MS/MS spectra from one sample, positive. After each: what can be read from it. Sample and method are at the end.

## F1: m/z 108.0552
66.035,1.00 C4H4N+ loss of CH2N2
67.030,0.13 C3H3N2+ loss of C2H3N
67.038,0.06
79.055,0.05
Annotation?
Ion formula C5H6N3+; adduct and structure open. RT 747 s.

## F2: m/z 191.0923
67.030,0.25 C3H3N2+
69.993,0.11
80.051,0.04 C5H6N+
81.046,0.06 C4H5N2+
83.062,0.06 C4H7N2+
107.062,0.07 C6H7N2+ loss of C3H4N2O
108.057,0.09
120.057,0.06 C6H6N3+ loss of C3H5NO
121.064,0.13
132.057,0.06 C7H6N3+ loss of C2H5NO
148.076,0.06
148.089,0.09 C8H10N3+ loss of HNCO
149.082,1.00 C7H9N4+ loss of C2H2O
150.087,0.09
151.100,0.07
161.084,0.09
189.116,0.11
191.095,0.07 C9H11N4O+ precursor
Annotation?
Ion C9H11N4O+, likely [M+H]+ of C9H10N4O; structure open. RT 736 s.

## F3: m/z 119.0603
52.019,0.06 C3H2N+ loss of C4H5N
66.035,0.04
68.050,0.08
79.030,1.00 C4H3N2+ loss of C3H4
93.045,0.39 C5H5N2+ loss of C2H2
119.061,0.04 C7H7N2+ precursor
What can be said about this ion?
Best ion formula, uncertain: C7H7N2+. RT 748 s.

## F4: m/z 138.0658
54.035,0.11 C3H4N+ loss of C3H4N2O
55.030,0.07 C2H3N2+ loss of C4H5NO
55.043,0.11
58.030,0.41 C2H4NO+ loss of C4H4N2
68.051,0.17 C4H6N+ loss of C2H2N2O
69.045,0.42 C3H5N2+ loss of C3H3NO
69.993,0.14
81.022,1.00
95.061,0.40 C5H7N2+ loss of HNCO
96.056,0.26 C4H6N3+ loss of C2H2O
98.048,0.35
98.072,0.23
99.032,0.25
99.056,0.20 C4H7N2O+ loss of C2HN
110.073,0.09 C5H8N3+ loss of CO
122.072,0.14
136.088,0.11
138.068,0.19 C6H8N3O+ precursor
Best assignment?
Ion formula C6H8N3O+; adduct and structure open. RT 744 s.

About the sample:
Study organism: Law enforcement seizures, Powder
Study design: Forty-two seized new psychoactive substance powders were dissolved in methanol and analysed by LC-HRMS to test spectrum-based screening against a crowd-sourced consensus fragment library. Each sample is a different compound, so there are no experimental groups to compare.
Extract: methanol
Material: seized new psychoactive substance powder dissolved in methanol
Study: 42 New psychoactive substances investigated on Q-Exactive and Xevo G2-S QTOF
MassIVE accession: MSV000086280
